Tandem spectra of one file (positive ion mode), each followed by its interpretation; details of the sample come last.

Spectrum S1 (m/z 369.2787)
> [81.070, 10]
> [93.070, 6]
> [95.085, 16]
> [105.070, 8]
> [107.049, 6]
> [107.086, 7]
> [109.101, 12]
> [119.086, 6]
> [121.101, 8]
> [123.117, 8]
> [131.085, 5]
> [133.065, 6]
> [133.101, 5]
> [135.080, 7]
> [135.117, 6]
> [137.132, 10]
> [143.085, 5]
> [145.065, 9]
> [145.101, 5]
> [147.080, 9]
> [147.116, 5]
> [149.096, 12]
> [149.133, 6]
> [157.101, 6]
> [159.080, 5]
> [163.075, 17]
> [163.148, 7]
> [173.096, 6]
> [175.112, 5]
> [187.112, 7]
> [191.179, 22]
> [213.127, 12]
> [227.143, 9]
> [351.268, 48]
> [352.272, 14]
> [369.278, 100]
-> The ion is C25H37O2+. Estimated probability 1.00. It comes off at 14.8 min.
Fragment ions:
  81.070 = C6H9+
  93.070 = C7H9+
  95.085 = C7H11+
  105.070 = C8H9+
  107.049 = C7H7O+
  107.086 = C8H11+
  109.101 = C8H13+
  119.086 = C9H11+
  121.101 = C9H13+
  123.117 = C9H15+
  131.085 = C10H11+
  133.065 = C9H9O+
  133.101 = C10H13+
  135.080 = C9H11O+
  135.117 = C10H15+
  137.132 = C10H17+
  143.085 = C11H11+
  145.065 = C10H9O+
  145.101 = C11H13+
  147.080 = C10H11O+
  147.116 = C11H15+
  149.096 = C10H13O+
  149.133 = C11H17+
  157.101 = C12H13+
  159.080 = C11H11O+
  163.075 = C10H11O2+
  163.148 = C12H19+
  173.096 = C12H13O+
  175.112 = C12H15O+
  187.112 = C13H15O+
  213.127 = C15H17O+
  227.143 = C16H19O+
  351.268 = C25H35O+ (loss of H2O)
  369.278 = precursor

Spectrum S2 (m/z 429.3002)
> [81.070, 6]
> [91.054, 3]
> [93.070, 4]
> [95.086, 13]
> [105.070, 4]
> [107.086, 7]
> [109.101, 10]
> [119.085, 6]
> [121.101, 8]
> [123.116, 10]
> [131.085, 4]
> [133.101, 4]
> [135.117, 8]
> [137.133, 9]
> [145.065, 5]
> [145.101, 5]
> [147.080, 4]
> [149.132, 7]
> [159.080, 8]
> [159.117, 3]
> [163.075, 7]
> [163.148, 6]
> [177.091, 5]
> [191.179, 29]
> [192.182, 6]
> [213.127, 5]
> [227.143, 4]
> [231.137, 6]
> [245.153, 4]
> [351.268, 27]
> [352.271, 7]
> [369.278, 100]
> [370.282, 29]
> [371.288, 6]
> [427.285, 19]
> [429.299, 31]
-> The ion is C27H41O4+. Estimated probability 1.00. It comes off at 14.9 min.
Possible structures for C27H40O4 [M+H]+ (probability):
  0.34 CC(=O)OC1CC2C3(C)CCCC(C)(C)C3CCC2(C)C2CC=C(C=O)C(C=O)C12C
  0.66 none of these
Fragment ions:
  81.070 = C6H9+
  95.086 = C7H11+
  107.086 = C8H11+
  109.101 = C8H13+
  119.085 = C9H11+
  121.101 = C9H13+
  123.116 = C9H15+
  131.085 = C10H11+
  135.117 = C10H15+
  137.133 = C10H17+
  145.065 = C10H9O+
  145.101 = C11H13+
  149.132 = C11H17+
  159.080 = C11H11O+
  163.075 = C10H11O2+
  163.148 = C12H19+
  177.091 = C11H13O2+
  213.127 = C15H17O+
  231.137 = C15H19O2+
  245.153 = C16H21O2+
  351.268 = C25H35O+ (loss of C2H6O3)
  369.278 = C25H37O2+ (loss of C2H4O2)
  429.299 = precursor

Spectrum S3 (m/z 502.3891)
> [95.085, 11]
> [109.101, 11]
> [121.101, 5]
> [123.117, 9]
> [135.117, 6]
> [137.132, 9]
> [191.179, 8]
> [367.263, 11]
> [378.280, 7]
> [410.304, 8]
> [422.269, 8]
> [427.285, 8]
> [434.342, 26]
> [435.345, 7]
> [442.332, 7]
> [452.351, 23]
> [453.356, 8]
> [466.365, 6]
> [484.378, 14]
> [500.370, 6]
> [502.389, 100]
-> The ion is C31H52NO4+. Estimated probability 1.00. It comes off at 14.8 min.
Fragment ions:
  95.085 = C7H11+
  109.101 = C8H13+
  121.101 = C9H13+
  123.117 = C9H15+
  135.117 = C10H15+
  137.132 = C10H17+
  434.342 = C30H44NO+ (loss of CH8O3)
  442.332 = C28H44NO3+ (loss of C3H8O)
  452.351 = C30H46NO2+ (loss of CH6O2)
  466.365 = C31H48NO2+ (loss of 2 H2O)
  484.378 = C31H50NO3+ (loss of H2O)
  502.389 = precursor

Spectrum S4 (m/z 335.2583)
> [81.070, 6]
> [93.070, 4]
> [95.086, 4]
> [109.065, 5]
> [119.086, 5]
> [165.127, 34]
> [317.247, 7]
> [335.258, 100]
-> The ion is C21H35O3+. Estimated probability 0.99. It comes off at 14.8 min.
Fragment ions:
  81.070 = C6H9+
  93.070 = C7H9+
  95.086 = C7H11+
  109.065 = C7H9O+
  119.086 = C9H11+
  165.127 = C11H17O+
  317.247 = C21H33O2+ (loss of H2O)
  335.258 = precursor

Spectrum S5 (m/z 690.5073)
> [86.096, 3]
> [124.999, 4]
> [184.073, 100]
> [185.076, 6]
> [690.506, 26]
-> PC 29:1, C37H72NO8P, [M+H]+; phosphatidylcholine by its class-specific fragments. Sum composition; the individual chains are not resolved. It comes off at 14.9 min.
Fragment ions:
  124.999 = C2H6O4P+
  184.073 = C5H15NO4P+
  690.506 = precursor

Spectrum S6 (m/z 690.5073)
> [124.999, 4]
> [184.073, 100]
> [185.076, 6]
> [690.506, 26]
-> phosphatidylcholine; PC 29:1; C37H72NO8P; [M+H]+. It comes off at 14.9 min.
Fragment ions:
  184.073 = C5H15NO4P+
  690.506 = precursor

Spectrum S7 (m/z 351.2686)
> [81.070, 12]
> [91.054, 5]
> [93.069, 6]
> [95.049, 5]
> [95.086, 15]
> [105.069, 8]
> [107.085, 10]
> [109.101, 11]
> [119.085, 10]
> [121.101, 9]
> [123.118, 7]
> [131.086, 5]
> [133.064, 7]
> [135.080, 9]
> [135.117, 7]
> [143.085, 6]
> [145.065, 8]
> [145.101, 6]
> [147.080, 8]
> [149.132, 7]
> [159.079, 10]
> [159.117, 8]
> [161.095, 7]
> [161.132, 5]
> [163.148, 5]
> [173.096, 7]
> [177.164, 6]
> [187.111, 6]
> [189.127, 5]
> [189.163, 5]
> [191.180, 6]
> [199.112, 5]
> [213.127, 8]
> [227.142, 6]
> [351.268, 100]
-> The ion is C25H35O+. Estimated probability 0.96. It comes off at 15.0 min.
Fragment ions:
  81.070 = C6H9+
  91.054 = C7H7+
  93.069 = C7H9+
  95.049 = C6H7O+
  95.086 = C7H11+
  105.069 = C8H9+
  107.085 = C8H11+
  109.101 = C8H13+
  119.085 = C9H11+
  121.101 = C9H13+
  123.118 = C9H15+
  131.086 = C10H11+
  133.064 = C9H9O+
  135.080 = C9H11O+
  135.117 = C10H15+
  143.085 = C11H11+
  145.065 = C10H9O+
  145.101 = C11H13+
  147.080 = C10H11O+
  149.132 = C11H17+
  159.117 = C12H15+
  161.095 = C11H13O+
  161.132 = C12H17+
  163.148 = C12H19+
  173.096 = C12H13O+
  177.164 = C13H21+
  187.111 = C13H15O+
  189.127 = C13H17O+
  189.163 = C14H21+
  199.112 = C14H15O+
  213.127 = C15H17O+
  227.142 = C16H19O+
  351.268 = precursor

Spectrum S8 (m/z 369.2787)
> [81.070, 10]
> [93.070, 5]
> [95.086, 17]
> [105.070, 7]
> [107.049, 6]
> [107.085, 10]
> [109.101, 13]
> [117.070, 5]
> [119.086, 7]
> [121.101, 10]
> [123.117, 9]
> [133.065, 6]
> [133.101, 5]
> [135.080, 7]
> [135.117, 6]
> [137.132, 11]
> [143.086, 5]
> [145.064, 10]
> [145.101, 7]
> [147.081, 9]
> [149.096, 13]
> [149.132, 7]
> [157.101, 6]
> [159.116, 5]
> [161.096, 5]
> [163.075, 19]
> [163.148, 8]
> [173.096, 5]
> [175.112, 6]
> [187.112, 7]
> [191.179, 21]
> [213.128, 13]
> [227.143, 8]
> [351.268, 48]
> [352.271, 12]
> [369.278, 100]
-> The ion is C25H37O2+. Estimated probability 1.00. It comes off at 14.7 min.
Fragment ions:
  81.070 = C6H9+
  93.070 = C7H9+
  95.086 = C7H11+
  105.070 = C8H9+
  107.049 = C7H7O+
  107.085 = C8H11+
  109.101 = C8H13+
  117.070 = C9H9+
  119.086 = C9H11+
  121.101 = C9H13+
  123.117 = C9H15+
  133.065 = C9H9O+
  133.101 = C10H13+
  135.080 = C9H11O+
  135.117 = C10H15+
  137.132 = C10H17+
  143.086 = C11H11+
  145.064 = C10H9O+
  145.101 = C11H13+
  147.081 = C10H11O+
  149.096 = C10H13O+
  149.132 = C11H17+
  157.101 = C12H13+
  159.116 = C12H15+
  161.096 = C11H13O+
  163.075 = C10H11O2+
  163.148 = C12H19+
  173.096 = C12H13O+
  175.112 = C12H15O+
  187.112 = C13H15O+
  213.128 = C15H17O+
  227.143 = C16H19O+
  351.268 = C25H35O+ (loss of H2O)
  369.278 = precursor

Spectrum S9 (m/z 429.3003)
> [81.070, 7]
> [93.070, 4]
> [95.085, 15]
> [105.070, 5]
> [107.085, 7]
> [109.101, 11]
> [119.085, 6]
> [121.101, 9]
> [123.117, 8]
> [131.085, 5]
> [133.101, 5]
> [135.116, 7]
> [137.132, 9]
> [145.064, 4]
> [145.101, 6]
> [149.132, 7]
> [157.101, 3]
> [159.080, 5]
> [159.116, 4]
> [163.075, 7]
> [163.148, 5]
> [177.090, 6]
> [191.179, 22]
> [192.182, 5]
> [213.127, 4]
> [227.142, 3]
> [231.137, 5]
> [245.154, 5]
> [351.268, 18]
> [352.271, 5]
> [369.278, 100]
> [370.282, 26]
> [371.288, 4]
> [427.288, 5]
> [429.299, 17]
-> The ion is C27H41O4+. Estimated probability 1.00. It comes off at 14.9 min.
Possible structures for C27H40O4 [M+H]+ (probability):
  0.34 CC(=O)OC1CC2C3(C)CCCC(C)(C)C3CCC2(C)C2CC=C(C=O)C(C=O)C12C
  0.66 none of these
Fragment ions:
  81.070 = C6H9+
  93.070 = C7H9+
  95.085 = C7H11+
  105.070 = C8H9+
  107.085 = C8H11+
  109.101 = C8H13+
  119.085 = C9H11+
  121.101 = C9H13+
  123.117 = C9H15+
  131.085 = C10H11+
  133.101 = C10H13+
  135.116 = C10H15+
  137.132 = C10H17+
  145.101 = C11H13+
  149.132 = C11H17+
  159.080 = C11H11O+
  163.075 = C10H11O2+
  163.148 = C12H19+
  177.090 = C11H13O2+
  231.137 = C15H19O2+
  245.154 = C16H21O2+
  351.268 = C25H35O+ (loss of C2H6O3)
  369.278 = C25H37O2+ (loss of C2H4O2)
  429.299 = precursor

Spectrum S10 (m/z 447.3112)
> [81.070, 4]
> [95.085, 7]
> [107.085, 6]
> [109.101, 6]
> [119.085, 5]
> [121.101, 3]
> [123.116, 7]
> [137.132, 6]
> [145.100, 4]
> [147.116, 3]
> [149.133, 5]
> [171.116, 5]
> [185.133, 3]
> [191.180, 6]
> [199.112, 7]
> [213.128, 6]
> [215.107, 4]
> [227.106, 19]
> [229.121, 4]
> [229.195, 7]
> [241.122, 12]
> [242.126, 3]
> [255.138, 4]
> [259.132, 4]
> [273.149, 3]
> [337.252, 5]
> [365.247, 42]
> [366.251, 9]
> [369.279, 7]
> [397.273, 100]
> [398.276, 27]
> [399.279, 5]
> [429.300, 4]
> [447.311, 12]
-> C27H43O5+; most likely C27H42O5 as [M+H]+. No structure assigned. Estimated probability 0.95. It comes off at 14.9 min.
Fragment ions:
  81.070 = C6H9+
  95.085 = C7H11+
  107.085 = C8H11+
  109.101 = C8H13+
  119.085 = C9H11+
  123.116 = C9H15+
  137.132 = C10H17+
  149.133 = C11H17+
  171.116 = C13H15+
  199.112 = C14H15O+
  213.128 = C15H17O+
  227.106 = C15H15O2+
  229.121 = C15H17O2+
  229.195 = C17H25+
  241.122 = C16H17O2+
  259.132 = C16H19O3+
  337.252 = C24H33O+
  365.247 = C25H33O2+ (loss of C2H10O3)
  369.279 = C25H37O2+ (loss of C2H6O3)
  397.273 = C26H37O3+ (loss of CH6O2)
  447.311 = precursor

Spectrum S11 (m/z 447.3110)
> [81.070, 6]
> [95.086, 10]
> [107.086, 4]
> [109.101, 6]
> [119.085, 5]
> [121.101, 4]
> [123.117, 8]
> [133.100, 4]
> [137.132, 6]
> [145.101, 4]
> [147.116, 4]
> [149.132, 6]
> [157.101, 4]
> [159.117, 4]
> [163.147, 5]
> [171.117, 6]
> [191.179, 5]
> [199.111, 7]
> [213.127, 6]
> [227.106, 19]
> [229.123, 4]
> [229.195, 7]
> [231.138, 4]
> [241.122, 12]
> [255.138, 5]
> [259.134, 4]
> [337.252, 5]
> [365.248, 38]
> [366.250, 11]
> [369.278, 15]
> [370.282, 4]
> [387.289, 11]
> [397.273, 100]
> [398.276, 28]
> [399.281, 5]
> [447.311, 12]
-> C27H43O5+; most likely C27H42O5 as [M+H]+. No structure assigned. Estimated probability 0.95. It comes off at 14.9 min.
Fragment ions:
  81.070 = C6H9+
  95.086 = C7H11+
  109.101 = C8H13+
  119.085 = C9H11+
  121.101 = C9H13+
  123.117 = C9H15+
  137.132 = C10H17+
  149.132 = C11H17+
  159.117 = C12H15+
  163.147 = C12H19+
  171.117 = C13H15+
  199.111 = C14H15O+
  213.127 = C15H17O+
  227.106 = C15H15O2+
  229.123 = C15H17O2+
  229.195 = C17H25+
  241.122 = C16H17O2+
  259.134 = C16H19O3+
  337.252 = C24H33O+
  365.248 = C25H33O2+ (loss of C2H10O3)
  369.278 = C25H37O2+ (loss of C2H6O3)
  387.289 = C25H39O3+ (loss of C2H4O2)
  397.273 = C26H37O3+ (loss of CH6O2)
  447.311 = precursor

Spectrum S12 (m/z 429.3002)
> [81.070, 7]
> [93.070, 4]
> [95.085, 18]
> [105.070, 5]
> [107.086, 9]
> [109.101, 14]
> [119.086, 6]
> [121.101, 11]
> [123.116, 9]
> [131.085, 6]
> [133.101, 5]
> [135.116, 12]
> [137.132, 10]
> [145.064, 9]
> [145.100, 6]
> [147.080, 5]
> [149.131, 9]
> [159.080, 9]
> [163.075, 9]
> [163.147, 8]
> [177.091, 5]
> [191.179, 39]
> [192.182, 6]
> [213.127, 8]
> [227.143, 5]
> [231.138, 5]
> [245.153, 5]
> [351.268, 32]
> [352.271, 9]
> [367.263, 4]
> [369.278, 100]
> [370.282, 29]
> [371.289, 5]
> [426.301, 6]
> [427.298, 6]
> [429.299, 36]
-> The ion is C27H41O4+. Estimated probability 1.00. It comes off at 14.8 min.
Possible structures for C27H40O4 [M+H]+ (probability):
  0.34 CC(=O)OC1CC2C3(C)CCCC(C)(C)C3CCC2(C)C2CC=C(C=O)C(C=O)C12C
  0.66 none of these
Fragment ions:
  81.070 = C6H9+
  93.070 = C7H9+
  95.085 = C7H11+
  105.070 = C8H9+
  107.086 = C8H11+
  109.101 = C8H13+
  119.086 = C9H11+
  121.101 = C9H13+
  123.116 = C9H15+
  131.085 = C10H11+
  133.101 = C10H13+
  135.116 = C10H15+
  137.132 = C10H17+
  145.064 = C10H9O+
  145.100 = C11H13+
  147.080 = C10H11O+
  149.131 = C11H17+
  159.080 = C11H11O+
  163.075 = C10H11O2+
  163.147 = C12H19+
  177.091 = C11H13O2+
  213.127 = C15H17O+
  227.143 = C16H19O+
  231.138 = C15H19O2+
  245.153 = C16H21O2+
  351.268 = C25H35O+ (loss of C2H6O3)
  367.263 = C25H35O2+ (loss of C2H6O2)
  369.278 = C25H37O2+ (loss of C2H4O2)
  429.299 = precursor

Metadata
Species: Hyrtios (sponge)
Preparation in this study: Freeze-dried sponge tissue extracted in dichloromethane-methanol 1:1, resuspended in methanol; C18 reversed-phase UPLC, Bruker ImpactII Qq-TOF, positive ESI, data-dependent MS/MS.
Sample metadata: extract: dichloromethane-methanol (1:1); method: C18 reversed phase, positive ESI, Bruker ImpactII Qq-TOF; material: frozen sponge tissue; setting: Solomon Islands
Project: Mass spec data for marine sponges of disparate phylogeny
